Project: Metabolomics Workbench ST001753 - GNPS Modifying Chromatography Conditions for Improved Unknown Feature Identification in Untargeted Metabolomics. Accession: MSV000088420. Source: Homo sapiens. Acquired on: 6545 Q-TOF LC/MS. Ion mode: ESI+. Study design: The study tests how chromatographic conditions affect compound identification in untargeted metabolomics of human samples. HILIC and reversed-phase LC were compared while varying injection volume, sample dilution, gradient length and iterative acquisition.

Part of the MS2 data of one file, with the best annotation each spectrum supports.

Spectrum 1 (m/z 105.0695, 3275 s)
1) 51.0233 = 45 "C4H3+ loss of C4H6"
2) 55.9349 = 6
3) 72.9375 = 5
4) 77.0386 = 100 "C6H5+ loss of C2H4"
5) 79.0546 = 14 "C6H7+ loss of C2H2"
6) 103.0535 = 4
7) 105.0688 = 10 "precursor"
-> Ion formula C8H9+; adduct and structure open.

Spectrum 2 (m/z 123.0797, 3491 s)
1) 41.0384 = 32 "C3H5+ loss of C5H6O"
2) 43.0183 = 93 "C2H3O+ loss of C6H8"
3) 46.9876 = 18
4) 55.0177 = 21 "C3H3O+ loss of C5H8"
5) 62.9831 = 52
6) 67.0545 = 87 "C5H7+ loss of C3H4O"
7) 77.0391 = 26 "C6H5+ loss of C2H6O"
8) 79.0542 = 67 "C6H7+ loss of C2H4O"
9) 81.0700 = 100 "C6H9+ loss of C2H2O"
10) 81.9366 = 64
11) 93.0688 = 20 "C7H9+ loss of CH2O"
12) 94.0399 = 18
13) 103.0549 = 29
14) 123.0806 = 77 "precursor"
-> Ion formula C8H11O+; adduct and structure open.

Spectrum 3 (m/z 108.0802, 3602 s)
1) 41.0389 = 59 "C3H5+ loss of C4H5N"
2) 42.0332 = 9 "C2H4N+ loss of C5H6"
3) 62.9997 = 32
4) 65.0378 = 27 "C5H5+ loss of C2H5N"
5) 67.0535 = 37 "C5H7+ loss of C2H3N"
6) 78.0418 = 21
7) 80.0499 = 94 "C5H6N+ loss of C2H4"
8) 91.0514 = 27
9) 92.0583 = 17
10) 93.0556 = 15
11) 108.0810 = 100 "precursor"
-> Ion formula C7H10N+; adduct and structure open.

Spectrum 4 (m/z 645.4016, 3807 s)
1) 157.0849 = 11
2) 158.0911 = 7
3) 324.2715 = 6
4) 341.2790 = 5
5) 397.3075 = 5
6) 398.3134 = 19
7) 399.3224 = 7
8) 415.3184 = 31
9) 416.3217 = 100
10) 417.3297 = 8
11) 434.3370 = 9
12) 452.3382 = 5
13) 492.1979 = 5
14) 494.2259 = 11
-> Not annotated.

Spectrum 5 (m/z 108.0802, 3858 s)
1) 41.0394 = 27 "C3H5+ loss of C4H5N"
2) 54.0343 = 22 "C3H4N+ loss of C4H6"
3) 56.0487 = 15 "C3H6N+ loss of C4H4"
4) 65.0401 = 25
5) 66.0423 = 22
6) 67.0538 = 26 "C5H7+ loss of C2H3N"
7) 77.0400 = 7
8) 80.0492 = 90 "C5H6N+ loss of C2H4"
9) 81.0514 = 7
10) 91.0554 = 29
11) 93.0551 = 22
12) 108.0815 = 100 "precursor"
-> Ion C7H10N+, likely [M+H]+ of C7H9N; structure open.

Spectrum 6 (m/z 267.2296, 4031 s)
1) 41.0396 = 20 "C3H5+"
2) 43.0548 = 36 "C3H7+"
3) 55.0549 = 70 "C4H7+"
4) 57.0706 = 34 "C4H9+"
5) 67.0549 = 46 "C5H7+"
6) 69.0700 = 100 "C5H9+ loss of C12H22O2"
7) 81.0698 = 35 "C6H9+ loss of C11H22O2"
8) 83.0859 = 26 "C6H11+ loss of C11H20O2"
9) 95.0855 = 33 "C7H11+ loss of C10H20O2"
10) 97.1021 = 21 "C7H13+ loss of C10H18O2"
11) 105.0701 = 18 "C8H9+ loss of C9H22O2"
12) 109.1011 = 30 "C8H13+ loss of C9H18O2"
13) 137.1357 = 19
14) 267.2313 = 17 "precursor"
-> Ion formula C17H31O2+; adduct and structure open. Likely class: Fatty Acyls.

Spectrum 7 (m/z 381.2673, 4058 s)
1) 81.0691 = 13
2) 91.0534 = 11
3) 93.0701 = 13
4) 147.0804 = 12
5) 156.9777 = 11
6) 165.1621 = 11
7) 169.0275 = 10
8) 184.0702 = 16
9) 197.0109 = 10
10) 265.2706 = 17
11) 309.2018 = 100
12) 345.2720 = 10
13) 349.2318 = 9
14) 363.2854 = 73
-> No confident match or formula.

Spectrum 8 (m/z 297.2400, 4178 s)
1) 43.0544 = 35
2) 57.0703 = 100 "C4H9+"
3) 67.0537 = 60 "C5H7+"
4) 69.0708 = 41 "C5H9+"
5) 71.0841 = 32
6) 81.0699 = 46 "C6H9+"
7) 85.1010 = 29 "C6H13+"
8) 91.0536 = 44 "C7H7+"
9) 95.0842 = 64 "C7H11+"
10) 97.0995 = 50
11) 99.0803 = 35 "C6H11O+ loss of C12H22O2"
12) 107.0847 = 38 "C8H11+ loss of C10H22O3"
13) 109.1014 = 38 "C8H13+ loss of C10H20O3"
14) 281.0441 = 36
-> [M+H]+ of C18H32O3. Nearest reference: FA 18:2;O; the fit is partial. Only the carbons, unsaturation and extra oxygens of the chain are known.

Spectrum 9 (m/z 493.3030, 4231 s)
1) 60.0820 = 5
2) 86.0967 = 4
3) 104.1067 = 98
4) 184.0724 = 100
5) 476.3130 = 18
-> No confident match or formula.

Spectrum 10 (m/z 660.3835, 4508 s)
1) 86.0960 = 17 "C5H12N+"
2) 146.9804 = 2 "C2H5NaO4P+"
3) 183.0570 = 2
4) 455.3331 = 3
5) 477.3138 = 15 "C28H46O4P+ loss of C3H14NNaO6"
6) 478.3170 = 3
7) 485.3538 = 2
8) 601.3088 = 53 "C28H51NaO10P+ loss of C3H9N"
9) 602.3145 = 10
10) 660.3834 = 100 "precursor"
-> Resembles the [M+Na]+ spectrum of PC 21:1;O2 (m/z 632.3534); the precursor differs by +C2H4. So [M+Na]+ of C31H60NO10P. The formula is firmer than the structure.

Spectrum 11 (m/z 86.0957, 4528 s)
1) 43.0418 = 8
2) 44.0132 = 5
3) 55.9351 = 6
4) 56.0503 = 100 "C3H6N+ loss of C2H6"
5) 57.9346 = 12
6) 58.0640 = 6 "C3H8N+ loss of C2H4"
7) 70.0645 = 12 "C4H8N+ loss of CH4"
8) 71.0726 = 45
-> Ion formula C5H12N+; adduct and structure open.

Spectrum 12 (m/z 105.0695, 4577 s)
1) 51.0238 = 24 "C4H3+ loss of C4H6"
2) 55.9363 = 6
3) 77.0388 = 100 "C6H5+ loss of C2H4"
4) 79.0545 = 20 "C6H7+ loss of C2H2"
5) 103.0544 = 20
6) 105.0704 = 12 "precursor"
-> Ion formula C8H9+; adduct and structure open.

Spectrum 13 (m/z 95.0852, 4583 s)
1) 41.0395 = 25 "C3H5+ loss of C4H6"
2) 46.9872 = 23
3) 51.0227 = 19 "C4H3+ loss of C3H8"
4) 55.0545 = 100 "C4H7+ loss of C3H4"
5) 65.0379 = 10 "C5H5+ loss of C2H6"
6) 67.0544 = 56 "C5H7+ loss of C2H4"
7) 79.0558 = 11
8) 80.0479 = 6
9) 91.0521 = 14
10) 93.0576 = 6
-> Ion formula C7H11+; adduct and structure open.

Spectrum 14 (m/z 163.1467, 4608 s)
1) 55.0549 = 31 "C4H7+ loss of C8H12"
2) 77.0393 = 46 "C6H5+ loss of C6H14"
3) 79.0541 = 43 "C6H7+ loss of C6H12"
4) 81.0693 = 30 "C6H9+ loss of C6H10"
5) 91.0537 = 100 "C7H7+ loss of C5H12"
6) 93.0694 = 96 "C7H9+ loss of C5H10"
7) 95.0847 = 19 "C7H11+ loss of C5H8"
8) 102.9530 = 23
9) 105.0308 = 14
10) 105.0694 = 9 "C8H9+ loss of C4H10"
11) 107.0842 = 62 "C8H11+ loss of C4H8"
12) 118.9152 = 14
13) 134.8916 = 13
14) 144.9000 = 9
-> Ion formula C12H19+; adduct and structure open.

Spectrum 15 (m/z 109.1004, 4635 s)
1) 41.0390 = 18 "C3H5+ loss of C5H8"
2) 43.0542 = 17 "C3H7+ loss of C5H6"
3) 53.0394 = 8 "C4H5+ loss of C4H8"
4) 55.0548 = 100 "C4H7+ loss of C4H6"
5) 65.0394 = 10 "C5H5+ loss of C3H8"
6) 67.0544 = 89 "C5H7+ loss of C3H6"
7) 69.0696 = 58 "C5H9+ loss of C3H4"
8) 77.0344 = 6
9) 79.0541 = 25 "C6H7+ loss of C2H6"
10) 81.0696 = 22 "C6H9+ loss of C2H4"
11) 92.0499 = 8
12) 109.1014 = 7 "precursor"
-> Ion formula C8H13+; adduct and structure open.

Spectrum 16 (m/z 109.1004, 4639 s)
1) 41.0392 = 44 "C3H5+ loss of C5H8"
2) 42.0343 = 18
3) 43.0561 = 19
4) 53.0392 = 17 "C4H5+ loss of C4H8"
5) 55.0545 = 19 "C4H7+ loss of C4H6"
6) 67.0542 = 100 "C5H7+ loss of C3H6"
7) 79.0549 = 20 "C6H7+ loss of C2H6"
8) 81.0702 = 25 "C6H9+ loss of C2H4"
9) 92.0506 = 9
-> Ion formula C8H13+; adduct and structure open.

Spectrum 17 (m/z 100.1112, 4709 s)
1) 41.0389 = 13 "C3H5+ loss of C3H9N"
2) 42.0337 = 7 "C2H4N+ loss of C4H10"
3) 44.0503 = 100 "C2H6N+ loss of C4H8"
4) 55.0545 = 59 "C4H7+ loss of C2H7N"
5) 55.9348 = 19
6) 56.0502 = 10 "C3H6N+ loss of C3H8"
7) 58.0292 = 16
8) 69.0344 = 7
9) 70.0662 = 10 "C4H8N+ loss of C2H6"
10) 71.9289 = 61
11) 71.9511 = 15
12) 72.0806 = 12 "C4H10N+ loss of C2H4"
13) 72.9372 = 29
14) 100.1130 = 19 "precursor"
-> Ion C6H14N+, likely [M+H]+ of C6H13N; structure open.
Candidates for C6H13N [M+H]+, with the chance of each: CC1CCCCN1 (0.23); 4-Methylpiperidine, CC1CCNCC1 (0.06); Hexamethyleneimine, C1CCCNCC1 (0.05); Cyclohexylamine, NC1CCCCC1 (0.05); other (0.61)

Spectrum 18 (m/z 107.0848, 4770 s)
1) 41.0398 = 6
2) 51.0231 = 12 "C4H3+ loss of C4H8"
3) 55.0542 = 17 "C4H7+ loss of C4H4"
4) 65.0391 = 64 "C5H5+ loss of C3H6"
5) 67.0409 = 9
6) 67.0555 = 30
7) 77.0391 = 48 "C6H5+ loss of C2H6"
8) 79.0543 = 45 "C6H7+ loss of C2H4"
9) 91.0543 = 100 "C7H7+ loss of CH4"
10) 105.0679 = 4
-> Ion formula C8H11+; adduct and structure open. Possibly formed in the source.

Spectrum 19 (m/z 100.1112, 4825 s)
1) 44.0502 = 97 "C2H6N+ loss of C4H8"
2) 55.0552 = 100 "C4H7+ loss of C2H7N"
3) 55.9331 = 9
4) 56.0489 = 12 "C3H6N+ loss of C3H8"
5) 67.9368 = 13
6) 71.9287 = 77
7) 72.0805 = 55 "C4H10N+ loss of C2H4"
8) 72.9377 = 35
-> Ion C6H14N+, likely [M+H]+ of C6H13N; structure open.
Candidates for C6H13N [M+H]+, with the chance of each: CC1CCCCN1 (0.23); 4-Methylpiperidine, CC1CCNCC1 (0.06); Hexamethyleneimine, C1CCCNCC1 (0.05); Cyclohexylamine, NC1CCCCC1 (0.05); other (0.61)

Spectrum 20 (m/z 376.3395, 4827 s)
1) 57.0706 = 94 "C4H9+"
2) 69.0699 = 17 "C5H9+"
3) 71.0861 = 90 "C5H11+"
4) 81.0704 = 47 "C6H9+"
5) 83.0852 = 46 "C6H11+"
6) 85.1014 = 49 "C6H13+"
7) 95.0857 = 50 "C7H11+"
8) 97.1015 = 37 "C7H13+"
9) 109.1013 = 39 "C8H13+"
10) 111.1171 = 22 "C8H15+"
11) 123.1155 = 19 "C9H15+"
12) 137.1311 = 13 "C10H17+"
13) 267.2657 = 19
14) 341.3044 = 100 "C21H41O3+ loss of H2O + NH3"
-> Ion formula C21H46NO4+; adduct and structure open. Likely class: Glycerolipids.

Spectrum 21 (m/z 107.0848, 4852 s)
1) 55.0536 = 14 "C4H7+ loss of C4H4"
2) 65.0390 = 41 "C5H5+ loss of C3H6"
3) 67.0542 = 19 "C5H7+ loss of C3H4"
4) 77.0399 = 54
5) 79.0531 = 18 "C6H7+ loss of C2H4"
6) 80.0493 = 27
7) 91.0541 = 100 "C7H7+ loss of CH4"
8) 92.0603 = 11
9) 105.0692 = 41
10) 107.0845 = 21 "precursor"
-> Ion formula C8H11+; adduct and structure open.

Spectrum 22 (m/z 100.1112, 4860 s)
1) 44.0504 = 100 "C2H6N+ loss of C4H8"
2) 55.0550 = 41 "C4H7+ loss of C2H7N"
3) 55.9348 = 20
4) 58.0295 = 25
5) 71.9291 = 55
6) 72.0813 = 14 "C4H10N+ loss of C2H4"
7) 72.9372 = 14
8) 100.1129 = 4 "precursor"
-> Ion C6H14N+, likely [M+H]+ of C6H13N; structure open.
Candidates for C6H13N [M+H]+, with the chance of each: CC1CCCCN1 (0.23); 4-Methylpiperidine, CC1CCNCC1 (0.06); Hexamethyleneimine, C1CCCNCC1 (0.05); Cyclohexylamine, NC1CCCCC1 (0.05); other (0.61)

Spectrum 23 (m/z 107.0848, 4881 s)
1) 41.0384 = 58 "C3H5+ loss of C5H6"
2) 51.0231 = 13 "C4H3+ loss of C4H8"
3) 52.0305 = 13
4) 65.0382 = 92 "C5H5+ loss of C3H6"
5) 66.0455 = 15
6) 72.9372 = 15
7) 77.0393 = 100 "C6H5+ loss of C2H6"
8) 79.0541 = 97 "C6H7+ loss of C2H4"
9) 80.9987 = 21
10) 91.0537 = 89 "C7H7+ loss of CH4"
11) 105.0726 = 21
-> Ion formula C8H11+; adduct and structure open.

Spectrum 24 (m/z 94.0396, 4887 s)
1) 40.0185 = 23 "C2H2N+ loss of C2H2N2"
2) 52.0178 = 5 "C3H2N+ loss of CH2N2"
3) 53.0137 = 5 "C2HN2+ loss of C2H3N"
4) 67.0291 = 100 "C3H3N2+ loss of HCN"
5) 77.0380 = 18
6) 78.0416 = 6
7) 94.0401 = 55 "precursor"
-> Ion C4H4N3+, likely [M+H]+ of C4H3N3; structure open.
Candidates for C4H3N3 [M+H]+, with the chance of each: 1H-imidazole-5-carbonitrile, N#Cc1cnc[nH]1 (0.08); 2-(aminomethylidene)propanedinitrile, N#CC(C#N)=CN (0.07); other (0.85)

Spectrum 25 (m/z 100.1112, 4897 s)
1) 44.0133 = 5
2) 44.0500 = 100 "C2H6N+ loss of C4H8"
3) 55.0540 = 22 "C4H7+ loss of C2H7N"
4) 55.9343 = 7
5) 58.0279 = 27
6) 58.0662 = 4 "C3H8N+ loss of C3H6"
7) 70.0636 = 5
8) 71.9295 = 54
9) 72.0814 = 30 "C4H10N+ loss of C2H4"
10) 72.9373 = 23
11) 83.0866 = 13 "C6H11+ loss of NH3"
12) 100.1106 = 10
-> Ion C6H14N+, likely [M+H]+ of C6H13N; structure open.
Candidates for C6H13N [M+H]+, with the chance of each: CC1CCCCN1 (0.23); 4-Methylpiperidine, CC1CCNCC1 (0.06); Hexamethyleneimine, C1CCCNCC1 (0.05); Cyclohexylamine, NC1CCCCC1 (0.05); other (0.61)

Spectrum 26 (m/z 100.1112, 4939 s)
1) 41.0391 = 36 "C3H5+ loss of C3H9N"
2) 44.0503 = 91 "C2H6N+ loss of C4H8"
3) 55.0552 = 100 "C4H7+ loss of C2H7N"
4) 55.9351 = 11
5) 58.0287 = 17
6) 71.9300 = 42
7) 72.0809 = 46 "C4H10N+ loss of C2H4"
8) 72.9372 = 30
9) 100.1128 = 12 "precursor"
-> Ion C6H14N+, likely [M+H]+ of C6H13N; structure open.
Candidates for C6H13N [M+H]+, with the chance of each: CC1CCCCN1 (0.23); 4-Methylpiperidine, CC1CCNCC1 (0.06); Hexamethyleneimine, C1CCCNCC1 (0.05); Cyclohexylamine, NC1CCCCC1 (0.05); other (0.61)

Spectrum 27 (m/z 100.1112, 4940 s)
1) 41.0385 = 6 "C3H5+ loss of C3H9N"
2) 42.0340 = 14 "C2H4N+ loss of C4H10"
3) 43.0187 = 7
4) 44.0142 = 6
5) 44.0504 = 100 "C2H6N+ loss of C4H8"
6) 44.9918 = 6
7) 55.0551 = 78 "C4H7+ loss of C2H7N"
8) 55.9354 = 7
9) 58.0285 = 29
10) 70.0653 = 6 "C4H8N+ loss of C2H6"
11) 71.9289 = 51
12) 72.0810 = 39 "C4H10N+ loss of C2H4"
13) 72.9373 = 59
14) 83.0832 = 9
-> Ion C6H14N+, likely [M+H]+ of C6H13N; structure open.
Candidates for C6H13N [M+H]+, with the chance of each: CC1CCCCN1 (0.23); 4-Methylpiperidine, CC1CCNCC1 (0.06); Hexamethyleneimine, C1CCCNCC1 (0.05); Cyclohexylamine, NC1CCCCC1 (0.05); other (0.61)

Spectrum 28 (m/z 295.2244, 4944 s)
1) 43.0544 = 82 "C3H7+"
2) 55.0549 = 43 "C4H7+"
3) 67.0555 = 64
4) 79.0545 = 51 "C6H7+"
5) 81.0703 = 100 "C6H9+"
6) 95.0493 = 44 "C6H7O+"
7) 95.0861 = 93 "C7H11+"
8) 97.1010 = 40 "C7H13+ loss of C11H18O3"
9) 99.0805 = 55 "C6H11O+ loss of C12H20O2"
10) 105.0714 = 73
11) 107.0842 = 40 "C8H11+ loss of C10H20O3"
12) 109.0657 = 47 "C7H9O+ loss of C11H22O2"
13) 109.1010 = 58 "C8H13+ loss of C10H18O3"
14) 151.1102 = 39
-> Ion formula C18H31O3+; adduct and structure open.

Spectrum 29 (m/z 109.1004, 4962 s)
1) 41.0391 = 38 "C3H5+ loss of C5H8"
2) 43.0541 = 8 "C3H7+ loss of C5H6"
3) 55.0552 = 49 "C4H7+ loss of C4H6"
4) 63.9265 = 16
5) 65.0386 = 46 "C5H5+ loss of C3H8"
6) 67.0551 = 100 "C5H7+ loss of C3H6"
7) 68.9827 = 8
8) 77.0367 = 25
9) 79.0537 = 27 "C6H7+ loss of C2H6"
10) 81.0707 = 26 "C6H9+ loss of C2H4"
11) 107.0843 = 21
12) 109.1036 = 8
-> Ion formula C8H13+; adduct and structure open.

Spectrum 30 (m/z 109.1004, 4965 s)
1) 41.0388 = 68 "C3H5+ loss of C5H8"
2) 42.0431 = 15
3) 43.0171 = 12
4) 43.0550 = 90 "C3H7+ loss of C5H6"
5) 53.0380 = 35 "C4H5+ loss of C4H8"
6) 55.0541 = 27 "C4H7+ loss of C4H6"
7) 65.0383 = 82 "C5H5+ loss of C3H8"
8) 67.0534 = 100 "C5H7+ loss of C3H6"
9) 77.0380 = 17
10) 79.0548 = 36 "C6H7+ loss of C2H6"
11) 81.0533 = 31
12) 81.0709 = 19 "C6H9+ loss of C2H4"
13) 93.0338 = 23
14) 105.0695 = 37
-> Ion formula C8H13+; adduct and structure open.
